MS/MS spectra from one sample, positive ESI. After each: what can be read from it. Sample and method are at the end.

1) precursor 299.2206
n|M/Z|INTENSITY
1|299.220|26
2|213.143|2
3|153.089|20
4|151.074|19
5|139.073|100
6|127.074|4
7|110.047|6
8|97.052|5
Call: C13H27N6O2+; most likely C13H26N6O2 as [M+H]+. No structure assigned. Retention 7.3 min.
Candidates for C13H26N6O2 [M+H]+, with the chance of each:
2-N,4-N-bis(butoxymethyl)-1,3,5-triazine-2,4,6-triamine, CCCCOCNc1nc(N)nc(NCOCCCC)n1 (0.42)
2-N,2-N-bis(butoxymethyl)-1,3,5-triazine-2,4,6-triamine, CCCCOCN(COCCCC)c1nc(N)nc(N)n1 (0.22)
something else (0.36)

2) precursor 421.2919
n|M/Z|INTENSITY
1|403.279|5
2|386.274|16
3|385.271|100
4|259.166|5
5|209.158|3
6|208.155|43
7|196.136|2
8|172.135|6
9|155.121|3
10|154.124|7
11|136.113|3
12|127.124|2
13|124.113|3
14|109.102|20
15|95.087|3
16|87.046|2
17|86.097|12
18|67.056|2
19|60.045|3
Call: C20H41N2O7+; most likely C20H40N2O7 as [M+H]+. No structure assigned. Retention 7.4 min.
Peaks:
86.097: C5H12N+
109.102: C8H13+
154.124: C9H16NO+
172.135: C9H18NO2+
208.155: C9H22NO4+
385.271: C20H37N2O5+ (loss of 2 H2O)

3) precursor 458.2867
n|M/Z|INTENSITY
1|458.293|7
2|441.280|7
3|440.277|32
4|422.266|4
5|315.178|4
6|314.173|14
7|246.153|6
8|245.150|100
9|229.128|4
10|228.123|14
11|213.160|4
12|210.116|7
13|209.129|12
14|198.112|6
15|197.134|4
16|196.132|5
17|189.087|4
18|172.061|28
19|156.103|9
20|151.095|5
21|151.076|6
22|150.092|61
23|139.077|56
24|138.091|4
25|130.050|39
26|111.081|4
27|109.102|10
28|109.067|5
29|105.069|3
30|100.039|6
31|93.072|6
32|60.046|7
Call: C22H40N3O7+; most likely C22H39N3O7 as [M+H]+. No structure assigned. Retention 7.4 min.
Peaks:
60.046: C2H6NO+
100.039: C4H6NO2+
109.102: C8H13+
130.050: C5H8NO3+
139.077: C8H11O2+
150.092: C9H12NO+
151.076: C9H11O2+
156.103: C8H14NO2+
172.061: C7H10NO4+
245.150: C11H21N2O4+
314.173: C14H24N3O5+ (loss of C8H16O2)
440.277: C22H38N3O6+ (loss of H2O)
458.293: C22H40N3O7+ (precursor)

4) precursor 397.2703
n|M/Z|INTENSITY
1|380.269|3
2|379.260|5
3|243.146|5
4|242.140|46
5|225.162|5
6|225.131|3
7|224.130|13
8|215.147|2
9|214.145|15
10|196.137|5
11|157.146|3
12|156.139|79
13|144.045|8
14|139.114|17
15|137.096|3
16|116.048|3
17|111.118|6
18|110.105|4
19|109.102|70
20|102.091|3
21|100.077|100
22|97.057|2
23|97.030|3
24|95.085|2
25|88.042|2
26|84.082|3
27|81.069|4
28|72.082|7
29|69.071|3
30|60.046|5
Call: C21H37N2O5+; most likely C21H36N2O5 as [M+H]+. No structure assigned. Retention 7.5 min.
Peaks:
72.082: C4H10N+
100.077: C5H10NO+
109.102: C8H13+
111.118: C8H15+
144.045: C9H6NO+
156.139: C9H18NO+
214.145: C11H20NO3+ (loss of C10H17NO2)
242.140: C12H20NO4+ (loss of C9H17NO)
379.260: C21H35N2O4+ (loss of H2O)

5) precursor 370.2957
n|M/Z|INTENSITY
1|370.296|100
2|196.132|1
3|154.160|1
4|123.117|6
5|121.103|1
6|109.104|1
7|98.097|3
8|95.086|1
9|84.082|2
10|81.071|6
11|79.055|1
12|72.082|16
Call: C21H39NO4, seen as [M+H]+. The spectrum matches Methyl 1,2,2,6,6-pentamethyl-4-piperidinyl sebacate, COC(=O)CCCCCCCCC(=O)OC1CC(C)(C)N(C)C(C)(C)C1 (MSI level 2). Stereochemistry is not determined. Retention 7.7 min.
Peaks:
72.082: C4H10N+
79.055: C6H7+
81.071: C6H9+
95.086: C7H11+
98.097: C6H12N+
123.117: C9H15+
154.160: C10H20N+ (piece *C1CC(C)(C)N(C)C(C)(C)C1)
370.296: C21H40NO4+ (precursor)

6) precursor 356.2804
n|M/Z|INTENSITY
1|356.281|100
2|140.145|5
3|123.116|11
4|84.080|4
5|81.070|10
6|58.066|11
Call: C20H38NO4+; most likely C20H37NO4 as [M+H]+. No structure assigned. Likely class: Fatty Acyls. Retention 7.7 min.
Candidates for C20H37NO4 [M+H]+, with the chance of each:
COC(=O)CCCCCCCCC(=O)OC1CC(C)(C)NC(C)(C)C1 (in silico) (0.11)
CCC(C)(CC(C)(C)C(=O)OC)C(=O)OC1CC(C)(C)NC(C)(C)C1 (0.03)
something else (0.86)
Peaks:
58.066: C3H8N+
81.070: C6H9+
140.145: C9H18N+
356.281: C20H38NO4+ (precursor)

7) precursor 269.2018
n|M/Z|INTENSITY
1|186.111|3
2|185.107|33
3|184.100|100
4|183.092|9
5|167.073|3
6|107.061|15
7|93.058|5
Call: [M+H]+ of C18H24N2: 6PPD, CC(C)CC(C)Nc1ccc(Nc2ccccc2)cc1. Retention 7.8 min.
Candidates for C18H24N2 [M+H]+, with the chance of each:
6PPD, CC(C)CC(C)Nc1ccc(Nc2ccccc2)cc1 (0.96)
something else (0.04)
Peaks:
107.061: C6H7N2+ (loss of C12H18)
183.092: C12H11N2+ (loss of C6H14)
184.100: C12H12N2+•

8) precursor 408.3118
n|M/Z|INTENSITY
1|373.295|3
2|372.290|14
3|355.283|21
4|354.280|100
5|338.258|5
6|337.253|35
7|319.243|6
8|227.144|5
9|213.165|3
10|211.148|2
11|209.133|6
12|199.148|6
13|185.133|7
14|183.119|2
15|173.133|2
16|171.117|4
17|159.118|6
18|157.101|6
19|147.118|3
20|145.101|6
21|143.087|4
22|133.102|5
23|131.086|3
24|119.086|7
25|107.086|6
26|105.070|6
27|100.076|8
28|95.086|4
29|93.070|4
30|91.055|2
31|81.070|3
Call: C24H42NO4+; most likely C24H41NO4 as [M+H]+. No structure assigned. Retention 7.8 min.
Candidates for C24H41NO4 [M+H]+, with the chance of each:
CC(CCC(N)=O)C1CCC2C3C(O)CC4CC(O)CCC4(C)C3CC(O)C12C (0.15)
CC(CCC(N)=O)C1CCC2C3C(O)C(O)C4CC(O)CCC4(C)C3CCC12C (in silico) (0.03)
something else (0.82)
Peaks:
93.070: C7H9+
100.076: C5H10NO+
105.070: C8H9+
107.086: C8H11+
119.086: C9H11+
133.102: C10H13+
143.087: C11H11+
145.101: C11H13+
157.101: C12H13+
159.118: C12H15+
171.117: C13H15+
185.133: C14H17+
209.133: C16H17+ (loss of C8H25NO4)
319.243: C24H31+ (loss of H11NO4)
354.280: C24H36NO+ (loss of 3 H2O)

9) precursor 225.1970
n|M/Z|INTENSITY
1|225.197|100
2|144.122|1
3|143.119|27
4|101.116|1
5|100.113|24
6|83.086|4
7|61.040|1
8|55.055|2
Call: [M+H]+ of C13H24N2O: Dicyclohexylurea, O=C(NC1CCCCC1)NC1CCCCC1. Likely class: Organic carbonic acids and derivatives. Retention 8.0 min.
Candidates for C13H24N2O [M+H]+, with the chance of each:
Dicyclohexylurea, O=C(NC1CCCCC1)NC1CCCCC1 (0.96)
something else (0.04)
Peaks:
55.055: C4H7+ (loss of C9H18N2O)
83.086: C6H11+ (piece *C1CCCCC1)
100.113: C6H14N+ (piece *NC1CCCCC1)
143.119: C7H15N2O+ (piece *NC(=O)NC1CCCCC1)
225.197: C13H25N2O+ (precursor)

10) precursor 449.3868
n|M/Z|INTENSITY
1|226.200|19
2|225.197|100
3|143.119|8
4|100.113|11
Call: Composition C26H49N4O2+; not identified further. Likely class: Organic carbonic acids and derivatives. Retention 8.0 min.
Peaks:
100.113: C6H14N+
143.119: C7H15N2O+
225.197: C13H25N2O+

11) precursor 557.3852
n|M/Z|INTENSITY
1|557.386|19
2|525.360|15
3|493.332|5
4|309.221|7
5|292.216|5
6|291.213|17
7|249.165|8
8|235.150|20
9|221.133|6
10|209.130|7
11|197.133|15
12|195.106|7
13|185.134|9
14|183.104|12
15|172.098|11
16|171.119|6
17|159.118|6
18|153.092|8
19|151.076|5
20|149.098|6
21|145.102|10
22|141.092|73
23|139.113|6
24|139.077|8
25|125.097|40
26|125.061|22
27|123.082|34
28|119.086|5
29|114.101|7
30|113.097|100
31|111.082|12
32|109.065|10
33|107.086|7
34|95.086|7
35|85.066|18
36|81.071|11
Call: Composition C34H53O6+; not identified further. Retention 8.1 min.
Peaks:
81.071: C6H9+
85.066: C5H9O+
95.086: C7H11+
107.086: C8H11+
109.065: C7H9O+
111.082: C7H11O+
113.097: C7H13O+
119.086: C9H11+
123.082: C8H11O+
125.061: C7H9O2+
125.097: C8H13O+
139.077: C8H11O2+
139.113: C9H15O+
141.092: C8H13O2+
145.102: C11H13+
151.076: C9H11O2+
153.092: C9H13O2+
159.118: C12H15+
183.104: C10H15O3+
185.134: C14H17+
197.133: C15H17+
221.133: C17H17+
235.150: C18H19+
249.165: C19H21+
291.213: C22H27+
525.360: C33H49O5+ (loss of CH4O)
557.386: C34H53O6+ (precursor)

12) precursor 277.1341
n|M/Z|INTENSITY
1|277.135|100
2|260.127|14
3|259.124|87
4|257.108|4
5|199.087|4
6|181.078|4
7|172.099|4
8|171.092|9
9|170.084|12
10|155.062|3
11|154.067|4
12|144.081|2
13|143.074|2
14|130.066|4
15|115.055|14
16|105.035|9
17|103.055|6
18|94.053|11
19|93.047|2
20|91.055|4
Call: Composition C18H17N2O+; not identified further. Retention 8.2 min.
Peaks:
91.055: C7H7+ (loss of C11H10N2O)
94.053: C5H6N2+•
103.055: C8H7+ (loss of C10H10N2O)
105.035: C7H5O+ (loss of C11H12N2)
115.055: C9H7+ (loss of C9H10N2O)
130.066: C9H8N+ (loss of C9H9NO)
154.067: C11H8N+ (loss of C7H9NO)
170.084: C11H10N2+•
171.092: C11H11N2+ (loss of C7H6O)
181.078: C12H9N2+ (loss of C6H8O)
199.087: C12H11N2O+ (loss of C6H6)
259.124: C18H15N2+ (loss of H2O)
277.135: C18H17N2O+ (precursor)

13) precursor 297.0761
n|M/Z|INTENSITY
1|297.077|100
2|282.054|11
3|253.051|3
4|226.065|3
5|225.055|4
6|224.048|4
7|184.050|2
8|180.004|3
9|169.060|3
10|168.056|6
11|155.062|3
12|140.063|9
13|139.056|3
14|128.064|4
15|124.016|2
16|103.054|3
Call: C17H13O5+; most likely C17H12O5 as [M+H]+. No structure assigned. Retention 8.2 min.
Peaks:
103.054: C8H7+ (loss of C9H6O5)
124.016: C6H4O3+•
140.063: C11H8+•
224.048: C14H8O3+•
225.055: C14H9O3+ (loss of C3H4O2)
253.051: C15H9O4+ (loss of C2H4O)
282.054: C16H10O5+•
297.077: C17H13O5+ (precursor)

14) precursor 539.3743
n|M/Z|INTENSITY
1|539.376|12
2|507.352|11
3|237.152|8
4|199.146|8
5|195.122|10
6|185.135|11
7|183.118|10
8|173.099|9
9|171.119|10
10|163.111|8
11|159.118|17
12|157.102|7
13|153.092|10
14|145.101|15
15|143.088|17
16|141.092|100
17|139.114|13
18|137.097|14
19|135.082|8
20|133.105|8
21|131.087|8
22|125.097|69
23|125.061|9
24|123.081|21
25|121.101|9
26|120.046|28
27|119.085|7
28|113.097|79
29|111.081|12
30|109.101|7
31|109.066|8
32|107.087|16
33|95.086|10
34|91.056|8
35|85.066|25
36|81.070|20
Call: Composition C34H51O5+; not identified further. Retention 8.3 min.
Peaks:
81.070: C6H9+
85.066: C5H9O+
95.086: C7H11+
107.087: C8H11+
109.066: C7H9O+
109.101: C8H13+
111.081: C7H11O+
113.097: C7H13O+
119.085: C9H11+
121.101: C9H13+
123.081: C8H11O+
125.061: C7H9O2+
125.097: C8H13O+
131.087: C10H11+
135.082: C9H11O+
137.097: C9H13O+
141.092: C8H13O2+
153.092: C9H13O2+
157.102: C12H13+
159.118: C12H15+
171.119: C13H15+
183.118: C14H15+
185.135: C14H17+
507.352: C33H47O4+ (loss of CH4O)
539.376: C34H51O5+ (precursor)

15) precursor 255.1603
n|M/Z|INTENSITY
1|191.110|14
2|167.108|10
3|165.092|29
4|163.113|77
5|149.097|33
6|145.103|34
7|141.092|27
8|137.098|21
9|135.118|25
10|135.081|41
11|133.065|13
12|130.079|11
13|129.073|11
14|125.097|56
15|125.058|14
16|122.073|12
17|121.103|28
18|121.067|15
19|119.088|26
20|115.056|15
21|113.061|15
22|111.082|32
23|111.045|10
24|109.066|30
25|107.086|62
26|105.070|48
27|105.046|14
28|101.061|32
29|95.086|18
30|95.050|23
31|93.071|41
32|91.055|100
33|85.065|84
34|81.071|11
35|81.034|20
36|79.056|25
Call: C14H23O4+; most likely C14H22O4 as [M+H]+. No structure assigned. Retention 8.3 min.
Peaks:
81.034: C5H5O+ (loss of C9H18O3)
81.071: C6H9+ (loss of C8H14O4)
85.065: C5H9O+ (loss of C9H14O3)
91.055: C7H7+ (loss of C7H16O4)
93.071: C7H9+ (loss of C7H14O4)
95.050: C6H7O+ (loss of C8H16O3)
95.086: C7H11+ (loss of C7H12O4)
101.061: C5H9O2+ (loss of C9H14O2)
105.070: C8H9+ (loss of C6H14O4)
107.086: C8H11+ (loss of C6H12O4)
109.066: C7H9O+ (loss of C7H14O3)
111.045: C6H7O2+ (loss of C8H16O2)
111.082: C7H11O+ (loss of C7H12O3)
113.061: C6H9O2+ (loss of C8H14O2)
121.103: C9H13+ (loss of C5H10O4)
122.073: C8H10O+•
125.097: C8H13O+ (loss of C6H10O3)
130.079: C10H10+•
133.065: C9H9O+ (loss of C5H14O3)
135.081: C9H11O+ (loss of C5H12O3)
135.118: C10H15+ (loss of C4H8O4)
137.098: C9H13O+ (loss of C5H10O3)
141.092: C8H13O2+ (loss of C6H10O2)
145.103: C11H13+ (loss of C3H10O4)
149.097: C10H13O+ (loss of C4H10O3)
163.113: C11H15O+ (loss of C3H8O3)
165.092: C10H13O2+ (loss of C4H10O2)
167.108: C10H15O2+ (loss of C4H8O2)

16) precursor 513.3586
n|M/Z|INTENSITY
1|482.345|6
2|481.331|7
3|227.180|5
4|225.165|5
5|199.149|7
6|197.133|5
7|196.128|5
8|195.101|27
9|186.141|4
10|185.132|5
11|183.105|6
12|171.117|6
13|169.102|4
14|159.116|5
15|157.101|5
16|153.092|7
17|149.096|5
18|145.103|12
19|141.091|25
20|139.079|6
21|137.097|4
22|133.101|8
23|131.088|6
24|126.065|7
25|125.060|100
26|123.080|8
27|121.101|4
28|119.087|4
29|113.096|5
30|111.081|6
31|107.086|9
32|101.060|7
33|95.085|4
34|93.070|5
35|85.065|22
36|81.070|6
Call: Composition C32H49O5+; not identified further. Retention 8.3 min.
Peaks:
81.070: C6H9+
85.065: C5H9O+
93.070: C7H9+
95.085: C7H11+
101.060: C5H9O2+
107.086: C8H11+
111.081: C7H11O+
113.096: C7H13O+
119.087: C9H11+
123.080: C8H11O+
125.060: C7H9O2+
133.101: C10H13+
141.091: C8H13O2+
145.103: C11H13+
149.096: C10H13O+
153.092: C9H13O2+
199.149: C15H19+
225.165: C17H21+
227.180: C17H23+

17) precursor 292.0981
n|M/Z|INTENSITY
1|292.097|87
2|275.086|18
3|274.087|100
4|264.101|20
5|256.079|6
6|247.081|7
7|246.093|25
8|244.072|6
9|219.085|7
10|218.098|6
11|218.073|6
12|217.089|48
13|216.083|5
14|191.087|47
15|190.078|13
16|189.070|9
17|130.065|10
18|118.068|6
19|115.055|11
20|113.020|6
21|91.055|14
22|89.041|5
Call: C18H14NO3+; most likely C18H13NO3 as [M+H]+. No structure assigned. Retention 8.4 min.
Peaks:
91.055: C7H7+
115.055: C9H7+ (loss of C9H7NO3)
130.065: C9H8N+ (loss of C9H6O3)
189.070: C15H9+ (loss of C3H5NO3)
190.078: C15H10+•
191.087: C15H11+ (loss of C3H3NO3)
217.089: C16H11N+•
218.098: C16H12N+ (loss of C2H2O3)
246.093: C17H12NO+ (loss of CH2O2)
274.087: C18H12NO2+ (loss of H2O)
292.097: C18H14NO3+ (precursor)

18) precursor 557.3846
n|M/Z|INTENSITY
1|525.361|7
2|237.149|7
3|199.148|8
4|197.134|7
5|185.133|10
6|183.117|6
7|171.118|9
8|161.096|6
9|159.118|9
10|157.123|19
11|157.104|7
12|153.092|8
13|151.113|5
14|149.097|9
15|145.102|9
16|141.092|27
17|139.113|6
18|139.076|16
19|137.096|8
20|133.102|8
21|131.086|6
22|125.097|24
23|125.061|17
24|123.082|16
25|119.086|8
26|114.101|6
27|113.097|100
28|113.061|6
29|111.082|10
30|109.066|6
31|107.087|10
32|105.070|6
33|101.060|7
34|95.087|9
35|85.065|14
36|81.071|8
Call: Composition C34H53O6+; not identified further. Retention 8.5 min.
Peaks:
81.071: C6H9+
85.065: C5H9O+
95.087: C7H11+
101.060: C5H9O2+
105.070: C8H9+
109.066: C7H9O+
111.082: C7H11O+
113.061: C6H9O2+
113.097: C7H13O+
119.086: C9H11+
125.061: C7H9O2+
125.097: C8H13O+
131.086: C10H11+
133.102: C10H13+
137.096: C9H13O+
139.076: C8H11O2+
139.113: C9H15O+
141.092: C8H13O2+
145.102: C11H13+
149.097: C10H13O+
151.113: C10H15O+
153.092: C9H13O2+
157.123: C9H17O2+
159.118: C12H15+
161.096: C11H13O+
171.118: C13H15+
183.117: C14H15+
185.133: C14H17+
197.134: C15H17+
199.148: C15H19+
525.361: C33H49O5+ (loss of CH4O)

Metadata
Organism or sample type: Streptomyces sp. BRA-346
Acquired on: ESI-qQTOF Impact II
Sample metadata: dose: 100 uM; method: positive mode UPLC-MS/MS; treatment: procaine; extract: ethyl acetate crude extract
Dataset: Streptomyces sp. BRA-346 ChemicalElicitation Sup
